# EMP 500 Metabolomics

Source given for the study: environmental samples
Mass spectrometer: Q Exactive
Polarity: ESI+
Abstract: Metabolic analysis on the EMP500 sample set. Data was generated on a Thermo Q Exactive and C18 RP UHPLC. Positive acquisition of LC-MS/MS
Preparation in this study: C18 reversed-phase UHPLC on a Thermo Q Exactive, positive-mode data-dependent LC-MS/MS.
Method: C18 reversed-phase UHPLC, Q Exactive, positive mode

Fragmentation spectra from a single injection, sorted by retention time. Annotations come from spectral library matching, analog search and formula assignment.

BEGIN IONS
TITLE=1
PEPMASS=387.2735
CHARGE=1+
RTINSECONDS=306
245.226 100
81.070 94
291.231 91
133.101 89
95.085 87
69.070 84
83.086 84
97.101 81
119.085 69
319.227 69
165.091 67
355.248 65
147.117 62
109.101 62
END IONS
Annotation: Ion C21H39O6+, likely [M+H]+ of C21H38O6; structure open. Confidence 0.99.
Structure candidates for C21H38O6 [M+H]+, most likely first: Isorangiformic acid, CCCCCCCCCCCCCCC(C(=O)O)C(CC(=O)O)C(=O)OC (0.04) | 2-(2-methoxy-2-oxoethyl)-3-tetradecylbutanedioic acid, CCCCCCCCCCCCCCC(C(=O)O)C(CC(=O)OC)C(=O)O (0.04) | Rangiformic acid, CCCCCCCCCCCCCCC(C(=O)OC)C(CC(=O)O)C(=O)O (0.04) | none of these (0.88)
Peaks: 69.070 = C5H9+ | 81.070 = C6H9+ | 83.086 = C6H11+ | 95.085 = C7H11+ | 97.101 = C7H13+ | 109.101 = C8H13+ | 119.085 = C9H11+ | 133.101 = C10H13+ | 147.117 = C11H15+ | 165.091 = C10H13O2+ | 245.226 = C18H29+ | 291.231 = C19H31O2+ (loss of C2H8O4) | 319.227 = C20H31O3+ (loss of CH8O3) | 355.248 = C20H35O5+ (loss of CH4O)

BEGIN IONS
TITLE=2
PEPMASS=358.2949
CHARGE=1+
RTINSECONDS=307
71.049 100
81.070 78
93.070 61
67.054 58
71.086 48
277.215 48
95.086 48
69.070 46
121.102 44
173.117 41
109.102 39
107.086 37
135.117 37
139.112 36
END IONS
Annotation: Ion formula C20H40NO4+; adduct and structure open. Confidence 0.99.
Peaks: 67.054 = C5H7+ | 69.070 = C5H9+ | 71.049 = C4H7O+ | 71.086 = C5H11+ | 81.070 = C6H9+ | 93.070 = C7H9+ | 95.086 = C7H11+ | 107.086 = C8H11+ | 109.102 = C8H13+ | 121.102 = C9H13+ | 135.117 = C10H15+ | 139.112 = C9H15O+ | 173.117 = C9H17O3+ | 277.215 = C18H29O2+ (loss of C2H11NO2)

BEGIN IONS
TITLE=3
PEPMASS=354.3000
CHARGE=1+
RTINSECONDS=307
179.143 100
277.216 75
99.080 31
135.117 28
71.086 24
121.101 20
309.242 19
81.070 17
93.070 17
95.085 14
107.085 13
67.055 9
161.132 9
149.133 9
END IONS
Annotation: Ion formula C21H40NO3+; adduct and structure open. Confidence 1.00.
Peaks: 67.055 = C5H7+ | 71.086 = C5H11+ | 81.070 = C6H9+ | 93.070 = C7H9+ | 95.085 = C7H11+ | 99.080 = C6H11O+ | 107.085 = C8H11+ | 121.101 = C9H13+ | 135.117 = C10H15+ | 149.133 = C11H17+ | 161.132 = C12H17+ | 179.143 = C12H19O+ | 277.216 = C18H29O2+ (loss of C3H11NO) | 309.242 = C19H33O3+ (loss of C2H7N)

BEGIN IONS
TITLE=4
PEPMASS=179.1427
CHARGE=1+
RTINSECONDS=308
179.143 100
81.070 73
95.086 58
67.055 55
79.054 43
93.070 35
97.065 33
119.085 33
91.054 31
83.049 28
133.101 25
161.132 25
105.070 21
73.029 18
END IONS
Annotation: Ion formula C12H19O+; adduct and structure open. Confidence 0.99.
Peaks: 67.055 = C5H7+ | 79.054 = C6H7+ | 81.070 = C6H9+ (loss of C6H10O) | 83.049 = C5H7O+ (loss of C7H12) | 91.054 = C7H7+ (loss of C5H12O) | 93.070 = C7H9+ (loss of C5H10O) | 95.086 = C7H11+ (loss of C5H8O) | 97.065 = C6H9O+ (loss of C6H10) | 105.070 = C8H9+ (loss of C4H10O) | 119.085 = C9H11+ (loss of C3H8O) | 133.101 = C10H13+ (loss of C2H6O) | 161.132 = C12H17+ (loss of H2O) | 179.143 = C12H19O+ precursor

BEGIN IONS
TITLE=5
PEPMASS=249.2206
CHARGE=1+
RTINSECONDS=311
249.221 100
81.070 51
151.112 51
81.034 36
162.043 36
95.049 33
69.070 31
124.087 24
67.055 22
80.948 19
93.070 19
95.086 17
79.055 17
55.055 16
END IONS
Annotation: Ion formula C17H29O+; adduct and structure open. Confidence 1.00.
Peaks: 55.055 = C4H7+ | 67.055 = C5H7+ | 69.070 = C5H9+ | 79.055 = C6H7+ | 81.034 = C5H5O+ | 81.070 = C6H9+ | 93.070 = C7H9+ | 95.049 = C6H7O+ | 95.086 = C7H11+ | 151.112 = C10H15O+ (loss of C7H14) | 249.221 = C17H29O+ precursor

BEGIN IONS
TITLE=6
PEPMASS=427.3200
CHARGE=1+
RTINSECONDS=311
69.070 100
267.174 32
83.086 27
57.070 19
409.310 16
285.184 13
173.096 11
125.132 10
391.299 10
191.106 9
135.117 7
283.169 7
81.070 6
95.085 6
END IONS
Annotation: Ion C28H43O3+, likely [M+H]+ of C28H42O3; structure open. Class: Steroids and steroid derivatives. Confidence 0.80.
Structure candidates for C28H42O3 [M+H]+, most likely first: 5,8-Epidioxyergosta-6,9(11),22-trien-3-ol, CC(C)C(C)C=CC(C)C1CCC2C34C=CC5(CC(O)CCC5(C)C3=CCC12C)OO4 (0.07) | CC(C)C(C)C=CC(C)C1CCC2C3C(=O)C4OC45CC(O)CCC5(C)C3=CCC12C (0.06) | none of these (0.87)
Peaks: 57.070 = C4H9+ | 69.070 = C5H9+ | 81.070 = C6H9+ | 83.086 = C6H11+ | 95.085 = C7H11+ | 125.132 = C9H17+ | 135.117 = C10H15+ | 173.096 = C12H13O+ | 191.106 = C12H15O2+ | 267.174 = C19H23O+ | 283.169 = C19H23O2+ | 285.184 = C19H25O2+ | 391.299 = C28H39O+ (loss of 2 H2O) | 409.310 = C28H41O2+ (loss of H2O)

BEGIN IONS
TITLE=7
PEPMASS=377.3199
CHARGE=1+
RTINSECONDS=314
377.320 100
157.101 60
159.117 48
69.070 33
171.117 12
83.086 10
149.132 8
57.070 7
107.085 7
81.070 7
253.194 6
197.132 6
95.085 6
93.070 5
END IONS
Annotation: Ion formula C28H41+; adduct and structure open. Confidence 0.99.
Structure candidates for C28H44O2 [M+H-2H2O]+, most likely first: CC1=C(C=CC2=CCCC3(C)C2CCC3C(C)C=CC(C)C(C)C)CC(O)CC1O (0.06) | CC(C)C(C)C=CC(C)C1CCC2C3=C(CCC21C)C1(C)CCC(O)CC1(O)C=C3 (in silico) (0.05) | none of these (0.89)
Peaks: 57.070 = C4H9+ | 69.070 = C5H9+ | 81.070 = C6H9+ | 83.086 = C6H11+ | 93.070 = C7H9+ | 95.085 = C7H11+ | 107.085 = C8H11+ | 149.132 = C11H17+ | 157.101 = C12H13+ | 159.117 = C12H15+ | 171.117 = C13H15+ | 197.132 = C15H17+ | 253.194 = C19H25+ | 377.320 = C28H41+ precursor

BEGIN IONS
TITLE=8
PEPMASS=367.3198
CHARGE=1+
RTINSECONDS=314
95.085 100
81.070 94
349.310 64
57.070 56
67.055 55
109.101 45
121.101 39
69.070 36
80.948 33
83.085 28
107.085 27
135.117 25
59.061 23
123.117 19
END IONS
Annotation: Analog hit: FA 22:1 | [M+H]+ | delta +27.9949 | +CO. Likely C23H42O3, observed as [M+H]+. The link is tentative.
Peaks: 57.070 = C4H9+ | 67.055 = C5H7+ | 69.070 = C5H9+ | 81.070 = C6H9+ | 83.085 = C6H11+ | 95.085 = C7H11+ | 107.085 = C8H11+ | 109.101 = C8H13+ | 121.101 = C9H13+ | 123.117 = C9H15+ | 135.117 = C10H15+ | 349.310 = C23H41O2+ (loss of H2O)

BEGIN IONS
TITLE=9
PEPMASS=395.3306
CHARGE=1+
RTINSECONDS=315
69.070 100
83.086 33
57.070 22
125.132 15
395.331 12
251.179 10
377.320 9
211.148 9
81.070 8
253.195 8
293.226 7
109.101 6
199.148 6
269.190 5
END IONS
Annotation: Ion C28H43O+, likely [M+H]+ of C28H42O; structure open. Confidence 0.77.
Structure candidates, most likely first: CC(C)C(C)C=CC(C)C1CC=C2C3=C(CCC21C)C1(C)CCC(O)CC1=CC3 as [M+H]+ (0.18) | Cerevisterol, CC(C)C(C)C=CC(C)C1CCC2C3=CC(O)C4(O)CC(O)CCC4(C)C3CCC21C as [M+H-2H2O]+ (0.14) | none of these (0.68)
Peaks: 57.070 = C4H9+ | 69.070 = C5H9+ | 81.070 = C6H9+ | 83.086 = C6H11+ | 109.101 = C8H13+ | 125.132 = C9H17+ | 199.148 = C15H19+ | 211.148 = C16H19+ | 251.179 = C19H23+ | 253.195 = C19H25+ | 269.190 = C19H25O+ | 293.226 = C22H29+ | 377.320 = C28H41+ (loss of H2O) | 395.331 = C28H43O+ precursor

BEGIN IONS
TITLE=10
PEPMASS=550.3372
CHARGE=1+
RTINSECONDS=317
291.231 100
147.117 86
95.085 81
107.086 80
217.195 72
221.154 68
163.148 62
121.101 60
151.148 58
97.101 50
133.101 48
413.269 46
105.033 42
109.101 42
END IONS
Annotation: Ion C30H48NO8+, likely [M+NH4]+ of C30H44O8; structure open. Confidence 0.98.
Peaks: 95.085 = C7H11+ | 97.101 = C7H13+ | 105.033 = C7H5O+ | 107.086 = C8H11+ | 109.101 = C8H13+ | 121.101 = C9H13+ | 133.101 = C10H13+ | 147.117 = C11H15+ | 151.148 = C11H19+ | 163.148 = C12H19+ | 217.195 = C16H25+ | 221.154 = C14H21O2+ | 291.231 = C19H31O2+ | 413.269 = C26H37O4+

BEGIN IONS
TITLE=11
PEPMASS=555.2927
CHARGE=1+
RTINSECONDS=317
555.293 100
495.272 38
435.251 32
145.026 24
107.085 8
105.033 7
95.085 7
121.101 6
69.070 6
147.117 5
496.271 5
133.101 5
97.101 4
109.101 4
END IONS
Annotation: Ion C30H44NaO8+, likely [M+Na]+ of C30H44O8; structure open. Confidence 0.97.
Peaks: 69.070 = C5H9+ | 95.085 = C7H11+ | 97.101 = C7H13+ | 105.033 = C7H5O+ | 107.085 = C8H11+ | 109.101 = C8H13+ | 121.101 = C9H13+ | 133.101 = C10H13+ | 145.026 = C7H6NaO2+ | 147.117 = C11H15+ | 495.272 = C28H40NaO6+ (loss of C2H4O2) | 555.293 = C30H44NaO8+ precursor

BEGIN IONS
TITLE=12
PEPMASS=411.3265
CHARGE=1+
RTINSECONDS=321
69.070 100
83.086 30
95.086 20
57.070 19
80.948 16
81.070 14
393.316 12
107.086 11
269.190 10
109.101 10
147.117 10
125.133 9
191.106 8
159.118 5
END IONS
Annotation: Ion formula C28H43O2+; adduct and structure open. Confidence 1.00.
Peaks: 57.070 = C4H9+ | 69.070 = C5H9+ | 81.070 = C6H9+ | 83.086 = C6H11+ | 95.086 = C7H11+ | 107.086 = C8H11+ | 109.101 = C8H13+ | 125.133 = C9H17+ | 147.117 = C11H15+ | 159.118 = C12H15+ | 191.106 = C12H15O2+ | 269.190 = C19H25O+ | 393.316 = C28H41O+ (loss of H2O)

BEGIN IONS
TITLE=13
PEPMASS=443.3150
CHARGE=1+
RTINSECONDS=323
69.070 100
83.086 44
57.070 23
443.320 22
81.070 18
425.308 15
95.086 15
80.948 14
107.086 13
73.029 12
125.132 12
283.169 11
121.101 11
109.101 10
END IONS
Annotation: Ion C28H43O4+, likely [M+H]+ of C28H42O4; structure open. Confidence 0.91.
Peaks: 57.070 = C4H9+ | 69.070 = C5H9+ | 73.029 = C3H5O2+ | 81.070 = C6H9+ | 83.086 = C6H11+ | 95.086 = C7H11+ | 107.086 = C8H11+ | 109.101 = C8H13+ | 121.101 = C9H13+ | 125.132 = C9H17+ | 283.169 = C19H23O2+ | 443.320 = C28H43O4+ precursor

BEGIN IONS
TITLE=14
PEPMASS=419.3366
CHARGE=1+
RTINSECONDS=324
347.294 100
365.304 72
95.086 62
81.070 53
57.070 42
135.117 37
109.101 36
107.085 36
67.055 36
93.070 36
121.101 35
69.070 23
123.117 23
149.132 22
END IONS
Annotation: Ion C23H47O6+, likely [M+H]+ of C23H46O6; structure open. Confidence 0.95.
Structure candidates for C23H46O6 [M+H]+, most likely first: 9,10,12,13-tetrahydroxytricosanoic acid, CCCCCCCCCCC(O)C(O)CC(O)C(O)CCCCCCCC(=O)O (0.11) | CCCCCCCC(O)C(O)CCC(O)C(O)CCCCCCCCCC(=O)O (in silico) (0.07) | none of these (0.82)
Peaks: 57.070 = C4H9+ | 67.055 = C5H7+ | 69.070 = C5H9+ | 81.070 = C6H9+ | 93.070 = C7H9+ | 95.086 = C7H11+ | 107.085 = C8H11+ | 109.101 = C8H13+ | 121.101 = C9H13+ | 123.117 = C9H15+ | 135.117 = C10H15+ | 149.132 = C11H17+ | 347.294 = C23H39O2+ (loss of H8O4) | 365.304 = C23H41O3+ (loss of 3 H2O)

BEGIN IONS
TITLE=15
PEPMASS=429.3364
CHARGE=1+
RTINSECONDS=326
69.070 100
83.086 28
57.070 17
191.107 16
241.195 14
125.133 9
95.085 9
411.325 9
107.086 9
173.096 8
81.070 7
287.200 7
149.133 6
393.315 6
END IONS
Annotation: [M+H]+ of C28H44O3. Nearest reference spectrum Ergosterol peroxide, CC(C)C(C)C=CC(C)C1CCC2C1(C)CCC1C23C=CC2(CC(O)CCC12C)OO3; the fit is partial, so an isomer is as likely.
Peaks: 57.070 = C4H9+ | 69.070 = C5H9+ | 81.070 = C6H9+ | 83.086 = C6H11+ | 95.085 = C7H11+ | 107.086 = C8H11+ | 125.133 = C9H17+ | 149.133 = C11H17+ | 241.195 = C18H25+ | 287.200 = C19H27O2+ | 393.315 = C28H41O+ (loss of 2 H2O) | 411.325 = C28H43O2+ (loss of H2O)

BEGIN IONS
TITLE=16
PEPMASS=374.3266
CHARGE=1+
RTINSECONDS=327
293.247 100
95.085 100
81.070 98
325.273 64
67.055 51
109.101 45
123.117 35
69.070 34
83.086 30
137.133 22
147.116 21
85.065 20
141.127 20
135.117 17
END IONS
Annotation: Ion C21H44NO4+, likely [M+NH4]+ of C21H40O4; structure open. Confidence 0.99.
Peaks: 67.055 = C5H7+ | 69.070 = C5H9+ | 81.070 = C6H9+ | 83.086 = C6H11+ | 85.065 = C5H9O+ | 95.085 = C7H11+ | 109.101 = C8H13+ | 123.117 = C9H15+ | 135.117 = C10H15+ | 137.133 = C10H17+ | 141.127 = C9H17O+ | 147.116 = C11H15+ | 293.247 = C19H33O2+ (loss of C2H11NO2) | 325.273 = C20H37O3+ (loss of CH7NO)

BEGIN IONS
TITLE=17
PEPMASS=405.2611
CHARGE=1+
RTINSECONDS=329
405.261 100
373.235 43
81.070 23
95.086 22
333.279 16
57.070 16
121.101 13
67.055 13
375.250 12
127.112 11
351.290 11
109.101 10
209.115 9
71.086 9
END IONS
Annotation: Ion formula C22H38NaO5+; adduct and structure open. This ion alone may not settle the call. Confidence 0.90.
Peaks: 57.070 = C4H9+ | 67.055 = C5H7+ | 71.086 = C5H11+ | 81.070 = C6H9+ | 95.086 = C7H11+ | 109.101 = C8H13+ | 121.101 = C9H13+ | 127.112 = C8H15O+ | 209.115 = C10H18NaO3+ | 373.235 = C21H34NaO4+ (loss of CH4O) | 375.250 = C21H36NaO4+ (loss of CH2O) | 405.261 = C22H38NaO5+ precursor

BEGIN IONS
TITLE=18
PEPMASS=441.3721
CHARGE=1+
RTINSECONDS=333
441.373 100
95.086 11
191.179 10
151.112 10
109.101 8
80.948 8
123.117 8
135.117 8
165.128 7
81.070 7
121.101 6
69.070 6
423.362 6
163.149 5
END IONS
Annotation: Ion C30H49O2+, likely [M+H]+ of C30H48O2; structure open. Confidence 0.81.
Peaks: 69.070 = C5H9+ | 81.070 = C6H9+ | 95.086 = C7H11+ | 109.101 = C8H13+ | 121.101 = C9H13+ | 123.117 = C9H15+ | 135.117 = C10H15+ | 151.112 = C10H15O+ | 163.149 = C12H19+ | 165.128 = C11H17O+ | 191.179 = C14H23+ | 423.362 = C30H47O+ (loss of H2O) | 441.373 = C30H49O2+ precursor

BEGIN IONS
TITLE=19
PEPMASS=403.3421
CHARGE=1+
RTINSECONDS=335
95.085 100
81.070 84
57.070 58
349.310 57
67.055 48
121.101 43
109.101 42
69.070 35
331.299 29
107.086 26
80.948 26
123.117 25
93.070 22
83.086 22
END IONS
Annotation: Ion C23H47O5+, likely [M+H]+ of C23H46O5; structure open. Confidence 0.96.
Peaks: 57.070 = C4H9+ | 67.055 = C5H7+ | 69.070 = C5H9+ | 81.070 = C6H9+ | 83.086 = C6H11+ | 93.070 = C7H9+ | 95.085 = C7H11+ | 107.086 = C8H11+ | 109.101 = C8H13+ | 121.101 = C9H13+ | 123.117 = C9H15+ | 331.299 = C23H39O+ (loss of H8O4) | 349.310 = C23H41O2+ (loss of 3 H2O)

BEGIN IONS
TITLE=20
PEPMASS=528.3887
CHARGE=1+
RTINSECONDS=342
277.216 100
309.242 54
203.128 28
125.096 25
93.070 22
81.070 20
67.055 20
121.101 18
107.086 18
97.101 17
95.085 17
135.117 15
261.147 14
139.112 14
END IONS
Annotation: Ion C29H54NO7+, likely [M+NH4]+ of C29H50O7; structure open. Confidence 0.91.
Peaks: 67.055 = C5H7+ | 81.070 = C6H9+ | 93.070 = C7H9+ | 95.085 = C7H11+ | 97.101 = C7H13+ | 107.086 = C8H11+ | 121.101 = C9H13+ | 125.096 = C8H13O+ | 135.117 = C10H15+ | 139.112 = C9H15O+ | 203.128 = C10H19O4+ | 277.216 = C18H29O2+ | 309.242 = C19H33O3+

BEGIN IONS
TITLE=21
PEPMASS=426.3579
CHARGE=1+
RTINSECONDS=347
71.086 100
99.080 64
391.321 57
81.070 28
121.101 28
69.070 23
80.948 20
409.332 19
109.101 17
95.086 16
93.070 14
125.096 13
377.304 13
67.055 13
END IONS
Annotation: Ion C25H48NO4+, likely [M+NH4]+ of C25H44O4; structure open. Confidence 0.97.
Structure candidates for C25H44O4 [M+NH4]+, most likely first: pentacosane-6,10,16,20-tetrone, CCCCCC(=O)CCCC(=O)CCCCCC(=O)CCCC(=O)CCCCC (0.20) | none of these (0.80)
Peaks: 67.055 = C5H7+ | 69.070 = C5H9+ | 71.086 = C5H11+ | 81.070 = C6H9+ | 93.070 = C7H9+ | 95.086 = C7H11+ | 99.080 = C6H11O+ | 109.101 = C8H13+ | 121.101 = C9H13+ | 125.096 = C8H13O+ | 377.304 = C24H41O3+ (loss of CH7NO) | 391.321 = C25H43O3+ (loss of H2O + NH3) | 409.332 = C25H45O4+ (loss of NH3)

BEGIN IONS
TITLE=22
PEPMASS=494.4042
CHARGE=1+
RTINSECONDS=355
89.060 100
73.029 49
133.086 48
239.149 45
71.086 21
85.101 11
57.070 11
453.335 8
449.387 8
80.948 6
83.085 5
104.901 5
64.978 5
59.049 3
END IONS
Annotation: Ion C26H56NO7+, likely [M+NH4]+ of C26H52O7; structure open. Confidence 0.91.
Structure candidates for C26H52O7 [M+NH4]+, most likely first: CCCCCCCCCCCCCCCOCCOCCOCCOCCOCCOC=O (in silico) (0.09) | CCCCCCCCCCCCCCCC(=O)OCCOCCOCCOCCOCCO (0.05) | none of these (0.86)
Peaks: 57.070 = C4H9+ | 71.086 = C5H11+ | 73.029 = C3H5O2+ | 83.085 = C6H11+ | 85.101 = C6H13+ | 239.149 = C10H23O6+

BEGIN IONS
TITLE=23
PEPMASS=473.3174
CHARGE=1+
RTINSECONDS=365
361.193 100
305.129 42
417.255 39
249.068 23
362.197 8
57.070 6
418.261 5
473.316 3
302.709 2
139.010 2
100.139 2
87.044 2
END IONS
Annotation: Ion C29H46O3P+, likely [M+H]+ of C29H45O3P; structure open. Confidence 0.93.
Structure candidates for C29H45O3P [M+H]+, most likely first: CC(C)(C)c1ccc(OP(C)(=O)Oc2ccc(C(C)(C)C)cc2C(C)(C)C)c(C(C)(C)C)c1 (0.25) | bis(2,4-ditert-butylphenyl) methyl phosphite, COP(Oc1ccc(C(C)(C)C)cc1C(C)(C)C)Oc1ccc(C(C)(C)C)cc1C(C)(C)C (0.14) | Cc1cc(C(C)(C)C)c(OP(O)Oc2ccc(C(C)(C)C)cc2C(C)(C)C)c(C(C)(C)C)c1 (0.11) | none of these (0.50)
Peaks: 57.070 = C4H9+ | 249.068 = C13H14O3P+ | 305.129 = C17H22O3P+ | 361.193 = C21H30O3P+ | 417.255 = C25H38O3P+ (loss of C4H8) | 473.316 = C29H46O3P+ precursor

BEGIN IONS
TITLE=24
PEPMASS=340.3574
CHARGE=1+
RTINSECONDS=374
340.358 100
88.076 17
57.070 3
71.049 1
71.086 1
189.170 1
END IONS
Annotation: Ion C22H46NO+, likely [M+H]+ of C22H45NO; structure open. Confidence 0.99.
Structure candidates for C22H45NO [M+H]+, most likely first: N-octadecylbutanamide, CCCCCCCCCCCCCCCCCCNC(=O)CCC (0.47) | 2-methyl-N-octadecylpropanamide, CCCCCCCCCCCCCCCCCCNC(=O)C(C)C (0.04) | none of these (0.49)
Peaks: 57.070 = C4H9+ | 71.049 = C4H7O+ | 71.086 = C5H11+ | 88.076 = C4H10NO+ | 340.358 = C22H46NO+ precursor

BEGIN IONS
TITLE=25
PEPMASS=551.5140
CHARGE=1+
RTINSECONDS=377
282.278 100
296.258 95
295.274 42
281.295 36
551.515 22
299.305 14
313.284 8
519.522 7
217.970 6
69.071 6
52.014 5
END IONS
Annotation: Tentative composition C34H67N2O3+. Confidence 0.84.
Peaks: 69.071 = C5H9+ | 281.295 = C18H37N2+ | 282.278 = C18H36NO+ | 295.274 = C18H35N2O+ | 296.258 = C18H34NO2+ | 299.305 = C18H39N2O+ | 313.284 = C18H37N2O2+ | 551.515 = C34H67N2O3+ precursor

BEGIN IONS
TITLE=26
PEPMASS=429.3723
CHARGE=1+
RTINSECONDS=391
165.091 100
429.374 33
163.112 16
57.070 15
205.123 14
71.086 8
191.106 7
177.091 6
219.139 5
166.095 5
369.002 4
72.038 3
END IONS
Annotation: Ion formula C29H49O2+; adduct and structure open. Confidence 0.98.
Peaks: 57.070 = C4H9+ | 71.086 = C5H11+ | 163.112 = C11H15O+ | 165.091 = C10H13O2+ | 177.091 = C11H13O2+ | 191.106 = C12H15O2+ | 205.123 = C13H17O2+ | 219.139 = C14H19O2+ | 429.374 = C29H49O2+ precursor

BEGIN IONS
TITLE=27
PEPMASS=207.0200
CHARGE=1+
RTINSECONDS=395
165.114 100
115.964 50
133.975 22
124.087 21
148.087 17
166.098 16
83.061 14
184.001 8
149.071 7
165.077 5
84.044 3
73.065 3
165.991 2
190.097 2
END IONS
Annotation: Not annotated.

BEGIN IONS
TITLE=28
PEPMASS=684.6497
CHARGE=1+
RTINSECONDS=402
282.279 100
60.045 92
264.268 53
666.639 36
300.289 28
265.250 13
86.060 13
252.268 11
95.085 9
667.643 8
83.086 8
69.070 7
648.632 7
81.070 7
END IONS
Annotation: Ion formula C42H86NO5+; adduct and structure open. Class: Sphingolipids. Confidence 1.00.
Peaks: 60.045 = C2H6NO+ | 69.070 = C5H9+ | 81.070 = C6H9+ | 83.086 = C6H11+ | 86.060 = C4H8NO+ | 95.085 = C7H11+ | 252.268 = C17H34N+ | 264.268 = C18H34N+ | 282.279 = C18H36NO+ | 300.289 = C18H38NO2+ | 648.632 = C42H82NO3+ (loss of 2 H2O) | 666.639 = C42H84NO4+ (loss of H2O)

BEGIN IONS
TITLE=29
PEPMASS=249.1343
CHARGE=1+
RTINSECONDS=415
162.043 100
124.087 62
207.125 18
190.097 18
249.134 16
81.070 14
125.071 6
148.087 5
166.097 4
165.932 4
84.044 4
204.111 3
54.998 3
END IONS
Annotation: Ion formula C12H17N4O2+; adduct and structure open. This ion alone may not settle the call. Confidence 0.92.
Peaks: 81.070 = C6H9+ | 124.087 = C6H10N3+ | 125.071 = C6H9N2O+ | 148.087 = C8H10N3+ | 162.043 = C8H6N2O2+• | 166.097 = C8H12N3O+ (loss of C4H5NO) | 190.097 = C10H12N3O+ (loss of C2H5NO) | 207.125 = C10H15N4O+ (loss of C2H2O) | 249.134 = C12H17N4O2+ precursor

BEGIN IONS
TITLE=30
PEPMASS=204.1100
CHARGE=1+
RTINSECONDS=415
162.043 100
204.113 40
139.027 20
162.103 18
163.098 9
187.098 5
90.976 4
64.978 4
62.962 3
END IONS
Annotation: No confident match or formula.
